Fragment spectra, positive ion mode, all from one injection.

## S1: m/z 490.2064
# dominant [over 50%]
288.1589 [C17H22NO3+] 290.1387 [C16H20NO4+] 490.2058 [C25H32NO9+ precursor]
# major [15 to 50%]
289.1664 [C17H23NO3+•] 304.1539 [C17H22NO4+] 332.1486 [C18H22NO5+] 350.1593 [C18H24NO6+]
# minor [4 to 15%]
244.1332 [C15H18NO2+] 260.1277 [C15H18NO3+] 260.1640 [C16H22NO2+] 262.1434 [C15H20NO3+] 290.1725 291.1420 305.1599 306.1691 [C17H24NO4+] 316.1534 [C18H22NO4+] 333.1545 334.1637 [C18H24NO5+] 344.1489 [C19H22NO5+] 428.2060 [C24H30NO6+]
# trace [up to 4%]
245.1399 246.1483 247.1310 261.1315 261.1712 274.1428 275.1515 276.1577 287.1518 300.1585 306.1330 351.1626 372.1438 434.1418 446.2214 472.1947
Call: Formula only (level 4): ion C25H32NO9+; adduct uncertain. Retention 193 s.

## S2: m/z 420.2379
# dominant [over 50%]
376.2111 [C21H30NO5+] 420.2389 [C23H34NO6+ precursor]
# major [15 to 50%]
262.1434 [C15H20NO3+]
# minor [4 to 15%]
276.1588 [C16H22NO3+] 304.1540 [C17H22NO4+] 305.1610 358.2001 [C21H28NO4+] 360.2166 [C21H30NO4+] 377.2138 402.2289
# trace [up to 4%]
83.0493 116.0528 153.0544 167.0343 167.0699 219.0651 258.1481 260.1636 261.1678 263.1466 272.1651 274.1434 275.1484 277.1648 288.1592 289.1656 290.1745 302.1730 306.1666 314.1756 [C19H24NO3+] 330.2058 332.1846 359.2035 377.1624 403.1373 403.2294
Call: Best formula C23H33NO6 as [M+H]+; not identified further. Retention 203 s.

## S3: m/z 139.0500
# dominant [over 50%]
121.0395 [C6H5N2O+] 139.0498 [C6H7N2O2+ precursor]
# major [15 to 50%]
55.0181 [C3H3O+] 73.0283 [C3H5O2+]
# minor [4 to 15%]
56.0214 67.0014 79.0542 83.0490 [C5H7O+] 93.0698 95.0492 95.0602 [C5H7N2+] 97.0508 97.0647 111.0439 111.0803 112.0392 [C5H6NO2+] 120.0443 121.0119 122.0429 122.0599
# trace [up to 4%]
55.0545 56.9650 65.0056 67.0543 69.0699 74.0317 81.0698 93.0446 94.0651 95.0853 96.0444 97.0283 116.9721 121.0644 121.1009 122.0234
Call: Likely formula C6H6N2O2 ([M+H]+, ion C6H7N2O2+). Confidence 0.91. Retention 21 s.
Chance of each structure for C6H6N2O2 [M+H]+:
  Urocanic acid, O=C(O)C=Cc1cnc[nH]1 0.10
  2-aminonicotinic acid, Nc1ncccc1C(=O)O 0.09
  Nicoxamat, O=C(NO)c1cccnc1 0.06
  not listed 0.75

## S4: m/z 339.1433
# dominant [over 50%]
191.0699 [C11H11O3+] 219.0647 [C12H11O4+] 259.0961 [C15H15O4+] 303.1220 [C17H19O5+]
# major [15 to 50%]
177.0543 [C10H9O3+] 217.0855 [C13H13O3+] 231.1012 [C14H15O3+] 241.0855 [C15H13O3+] 285.1116 [C17H17O4+] 321.1324 [C17H21O6+]
# minor [4 to 15%]
69.0335 [C4H5O+] 87.0439 [C4H7O2+] 113.0594 [C6H9O2+] 137.0595 [C8H9O2+] 163.0750 [C10H11O2+] 165.0543 [C9H9O3+] 175.0751 [C11H11O2+] 181.0856 [C10H13O3+] 189.0908 [C12H13O2+] 192.0734 193.0493 [C10H9O4+] 201.0543 213.0907 [C14H13O2+] 215.0700 233.0804 [C13H13O4+] 243.0648 [C14H11O4+] 260.0995 277.1065 [C15H17O5+] 304.1253 322.1357
# trace [up to 4%]
81.0334 199.0752 218.0889 220.0683 243.1013 261.0754
Call: Likely formula C17H22O7 ([M+H]+, ion C17H23O7+). Confidence 0.99. Retention 220 s.

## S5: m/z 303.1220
# dominant [over 50%]
177.0543 [C10H9O3+] 217.0855 [C13H13O3+] 259.0960 [C15H15O4+] 303.1219 [C17H19O5+ precursor]
# major [15 to 50%]
69.0335 [C4H5O+] 191.0699 [C11H11O3+] 213.0906 [C14H13O2+] 219.0647 [C12H11O4+] 231.1011 [C14H15O3+] 241.0854 [C15H13O3+] 285.1114 [C17H17O4+]
# minor [4 to 15%]
81.0334 [C5H5O+] 107.0489 [C7H7O+] 113.0595 [C6H9O2+] 137.0595 [C8H9O2+] 149.0594 [C9H9O2+] 163.0739 174.0672 175.0750 [C11H11O2+] 189.0907 [C12H13O2+] 199.0749 [C13H11O2+] 215.0699 [C13H11O3+] 216.0774 218.0889 243.0647 [C14H11O4+] 243.1013 [C15H15O3+] 260.0994
# trace [up to 4%]
95.0489 165.0543 178.0578 187.0750 193.0491 195.0802 201.0542 203.0698 203.1062
Call: The ion is C17H19O5+. Confidence 1.00. May be an in-source fragment of S4. Retention 220 s.

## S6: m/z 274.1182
# dominant [over 50%]
130.0650 [C9H8N+]
# minor [4 to 15%]
131.0683 274.1177 [C14H16N3O3+ precursor]
# trace [up to 4%]
132.0806 170.0598 257.0802
Call: Likely formula C14H15N3O3 ([M+H]+, ion C14H16N3O3+). Confidence 0.73. Retention 87 s.

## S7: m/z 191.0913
# dominant [over 50%]
87.0439 [C4H7O2+]
# major [15 to 50%]
105.0545 [C4H9O3+]
# minor [4 to 15%]
69.0335 [C4H5O+]
# trace [up to 4%]
88.0472 139.9819 163.0750 167.9768 174.0545
Call: Likely formula C8H14O5 ([M+H]+, ion C8H15O5+). Confidence 0.96. Retention 200 s.
Chance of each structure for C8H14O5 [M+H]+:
  CC(O)CC(=O)OC(C)CC(=O)O 0.26
  not listed 0.74

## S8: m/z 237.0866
# dominant [over 50%]
165.0656 [C8H9N2O2+] 195.0763 [C9H11N2O3+]
# major [15 to 50%]
131.0728 [C9H9N+•] 173.0833 177.0657 [C9H9N2O2+] 214.0451 237.0887 [C11H13N2O4+ precursor]
# minor [4 to 15%]
119.0728 132.0567 160.0630 197.0805 202.0734 207.0764 [C10H11N2O3+] 219.0783
# trace [up to 4%]
56.9650 72.0806 81.0698 83.0491 95.0489 95.0854 121.1007 130.0648 136.0392 137.0595 139.0388 153.0546 166.0696 178.0501 191.0699 191.1074 196.0802 196.0974 197.1283 208.0281 218.0891 226.0384
Call: Best ion formula, uncertain: C11H13N2O4+. Confidence 0.78. Retention 82 s.

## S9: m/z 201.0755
# dominant [over 50%]
83.0490 [C5H7O+] 169.0492 [C8H9O4+] 187.0599 [C8H11O5+]
# major [15 to 50%]
55.0545 [C4H7+] 165.0909
# minor [4 to 15%]
57.0701 [C4H9+] 79.0542 [C6H7+] 81.0697 [C6H9+] 93.0698 [C7H9+] 95.0854 [C7H11+] 109.1011 119.0854 137.0959 147.0802 157.0577 183.1025 201.0747 [C9H13O5+ precursor]
# trace [up to 4%]
56.9650 62.0602 69.0699 84.0522 97.0647 102.0912 118.0861 121.1009 123.0802 125.0231 128.9505 145.0493 146.9611 148.0516 154.0942 155.0959 158.0510 170.0527 188.0633
Call: Likely formula C9H12O5 ([M+H]+, ion C9H13O5+). Confidence 0.99. Retention 202 s.

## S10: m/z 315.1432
# dominant [over 50%]
141.0545 [C7H9O3+] 169.0493 [C8H9O4+] 237.1118 [C13H17O4+]
# major [15 to 50%]
97.0647 [C6H9O+] 102.0912 121.0646 [C8H9O+] 125.0232 [C6H5O3+] 133.0647 [C9H9O+] 149.0595 [C9H9O2+] 163.0745 [C10H11O2+] 193.0856 [C11H13O3+] 213.0753 [C10H13O5+] 219.1013 [C13H15O3+] 255.1223 [C13H19O5+]
# minor [4 to 15%]
69.0335 [C4H5O+] 69.0699 [C5H9+] 79.0541 [C6H7+] 81.0698 [C6H9+] 83.0126 [C4H3O2+] 95.0490 [C6H7O+] 95.0854 [C7H11+] 120.0807 123.1166 [C9H15+] 156.1381 167.0700 [C9H11O3+] 177.0546 177.0885 181.0859 [C10H13O3+] 191.1062 [C12H15O2+] 195.0650 [C10H11O4+] 211.0967 [C11H15O4+] 216.1229 245.0462 273.0747 283.1076 297.1325 [C15H21O6+]
Call: Likely formula C15H22O7 ([M+H]+, ion C15H23O7+). Confidence 0.94. Retention 192 s.

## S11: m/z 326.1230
# dominant [over 50%]
110.0599 [C6H8NO+] 152.0704 [C8H10NO2+]
# major [15 to 50%]
97.0283 [C5H5O2+] 115.0388 [C5H7O3+] 293.1328
# minor [4 to 15%]
55.0181 [C3H3O+] 69.0335 [C4H5O+] 85.0283 [C4H5O2+] 153.0739 175.0599 [C7H11O5+] 188.0701 [C11H10NO2+]
# trace [up to 4%]
57.0338 62.0601 81.0335 81.0698 87.0439 102.0912 111.0633 121.1012 122.0598 123.0800 123.1167 149.0958 193.0494 202.0860 206.0809 217.0812 230.0809 248.0910 249.1083 263.1224 275.0909 294.1357
Call: Likely formula C15H19NO7 ([M+H]+, ion C15H20NO7+). Confidence 0.99. Retention 199 s.

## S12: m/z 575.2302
# dominant [over 50%]
299.1096 [C12H20NaO7+]
# major [15 to 50%]
213.0732 [C8H14NaO5+]
# minor [4 to 15%]
195.0626 [C8H12NaO4+] 300.1132
# trace [up to 4%]
127.0365 231.0707
Call: The ion is C24H40NaO14+. Confidence 0.98. Retention 200 s.

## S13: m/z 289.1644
# dominant [over 50%]
121.0646 [C8H9O+] 217.1219 [C14H17O2+] 235.1325 [C14H19O3+] 253.1430 [C14H21O4+]
# major [15 to 50%]
81.0698 [C6H9+] 93.0697 [C7H9+] 95.0854 [C7H11+] 109.0647 [C7H9O+] 139.0751 [C8H11O2+] 147.1166 [C11H15+] 151.0726 159.0650 [C7H11O4+] 165.0880 169.1220 [C10H17O2+] 175.1115 [C12H15O+] 189.1271 [C13H17O+] 193.1221 [C12H17O2+] 195.0988 199.1113 [C14H15O+] 207.1378 [C13H19O2+] 211.1326 [C12H19O3+]
# minor [4 to 15%]
97.0647 [C6H9O+] 99.0439 [C5H7O2+] 105.0696 [C8H9+] 107.0854 [C8H11+] 109.1010 [C8H13+] 111.0803 [C7H11O+] 113.0594 [C6H9O2+] 123.1167 [C9H15+] 133.1010 [C10H13+] 143.0700 [C7H11O3+] 157.0858 [C8H13O3+] 165.1271 [C11H17O+] 171.1160 [C13H15+] 229.1427 [C12H21O4+] 255.1586
Call: Likely formula C14H24O6 ([M+H]+, ion C14H25O6+). Confidence 0.90. Retention 209 s.
Chance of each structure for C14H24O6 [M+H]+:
  3,10-dihydroxy-4,9-dimethyldodec-6-enedioic acid, CC(CC=CCC(C)C(O)CC(=O)O)C(O)CC(=O)O 0.32
  not listed 0.68

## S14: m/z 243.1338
# dominant [over 50%]
84.0443 [C4H6NO+] 86.0963 [C5H12N+] 132.1017 [C6H14NO2+] 151.0724 197.1282 [C10H17N2O2+]
# major [15 to 50%]
102.0912 [C5H12NO+] 163.0724 181.0831 243.1357 [C11H19N2O4+ precursor]
# minor [4 to 15%]
81.0697 [C6H9+] 123.1167 [C9H15+] 129.0655 [C5H9N2O2+] 141.0656 [C6H9N2O2+] 165.0889
# trace [up to 4%]
57.0701 62.0601 67.0543 69.0698 93.0700 95.0855 96.0444 107.0491 109.1011 113.0595 119.0856 123.0802 131.0491 133.1043 152.0762 161.1327 183.0656 187.1235 195.0990 198.1319 213.1096 225.1273
Call: The ion is C11H19N2O4+. Confidence 1.00. Retention 140 s.
Chance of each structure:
  Pyroglutamylleucine, CC(C)CC(NC(=O)C1CCC(=O)N1)C(=O)O as [M+H]+ 0.22
  CC(C)CC1NC(=O)C(CCC(=O)O)NC1=O as [M+H]+ 0.11
  Glu-Leu, CC(C)CC(NC(=O)C(N)CCC(=O)O)C(=O)O as [M+H-H2O]+ 0.06
  PyroglutamylIsoleucine, CCC(C)C(NC(=O)C1CCC(=O)N1)C(=O)O as [M+H]+ 0.04
  not listed 0.57

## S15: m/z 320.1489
# dominant [over 50%]
320.1477 [C17H22NO5+ precursor]
# major [15 to 50%]
218.0809 [C12H12NO3+] 258.1123 [C15H16NO3+] 284.1278 [C17H18NO3+]
# minor [4 to 15%]
130.0646 [C9H8N+] 163.1112 [C11H15O+] 188.0685 217.0491 [C12H9O4+] 237.1348 [C13H19NO3+•] 256.0252 256.9077 257.0807 [C15H13O4+] 272.0788 273.0847 276.1232 [C15H18NO4+] 278.0495 279.0454 281.1245 [C14H19NO5+•] 302.1393 [C17H20NO4+]
# trace [up to 4%]
81.0695 [C6H9+] 95.0854 [C7H11+] 106.0860 [C4H12NO2+] 128.1067 [C7H14NO+] 136.0619 151.0382 [C8H7O3+] 163.0724 204.1016 [C12H14NO2+] 228.9122 231.0641 [C13H11O4+] 239.0690 [C15H11O3+] 248.0902 274.0385 274.0685 274.9184 280.0468 291.0926
Call: Best ion formula, uncertain: C17H22NO5+. Confidence 0.84. Retention 152 s.

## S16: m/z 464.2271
# dominant [over 50%]
464.2270 [C24H34NO8+ precursor]
# major [15 to 50%]
290.1743 [C17H24NO3+] 306.1694 [C17H24NO4+] 446.2162 [C24H32NO7+]
# minor [4 to 15%]
289.1667 [C17H23NO3+•] 307.1743 402.2276 [C23H32NO5+]
# trace [up to 4%]
102.0912 116.1069 123.1168 219.1612 220.0968 [C12H14NO3+] 246.1490 [C15H20NO2+] 260.1324 260.1638 [C16H22NO2+] 261.1713 272.1650 273.1712 274.1441 288.1591 [C17H22NO3+] 291.1779 318.1694 337.1574 403.2332 447.2198
Call: Likely formula C24H33NO8 ([M+H]+, ion C24H34NO8+). Confidence 0.78. Retention 189 s.

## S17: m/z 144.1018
# dominant [over 50%]
84.0807 [C5H10N+] 85.0647 [C5H9O+] 122.0191 126.0912 [C7H12NO+]
# major [15 to 50%]
62.0602 [C2H8NO+] 98.0599 [C5H8NO+] 99.0439 [C5H7O2+] 102.0912 [C5H12NO+] 117.0696 121.9659 144.1016 [C7H14NO2+ precursor]
# minor [4 to 15%]
55.0545 [C4H7+] 60.0445 [C2H6NO+] 69.0336 [C4H5O+] 70.0651 [C4H8N+] 71.0491 [C4H7O+] 81.0334 [C5H5O+] 81.0698 [C6H9+] 83.0492 [C5H7O+] 83.0854 [C6H11+] 84.0443 [C4H6NO+] 84.9595 85.0283 [C4H5O2+] 97.0074 97.0646 [C6H9O+] 98.0963 [C6H12N+] 102.0546 [C4H8NO2+] 113.0292 115.0538 120.0233 125.0594 126.0369 126.0546 127.0388
# trace [up to 4%]
86.0680 102.9699
Call: The ion is C7H14NO2+. Confidence 0.99. Retention 34 s.

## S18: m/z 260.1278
# dominant [over 50%]
216.1015 [C13H14NO2+]
# major [15 to 50%]
260.1275 [C15H18NO3+ precursor]
# minor [4 to 15%]
70.0651 [C4H8N+] 146.0598 [C9H8NO+] 177.0908 [C11H13O2+] 205.0857 [C12H13O3+] 217.1049
# trace [up to 4%]
57.0701 72.0807 121.0645 130.0497 187.0749 215.0694 217.0852 219.0644 233.0804 233.1290 243.0643
Call: The ion is C15H18NO3+. Confidence 0.92. Retention 191 s.

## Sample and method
Species: Alternaria
MS platform: Q Exactive
Time: 3 weeks
Material: fungal culture extract
Method: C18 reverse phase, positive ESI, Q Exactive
Extract: ethyl acetate
Project: Chemical and Genetic Fungal Diversity
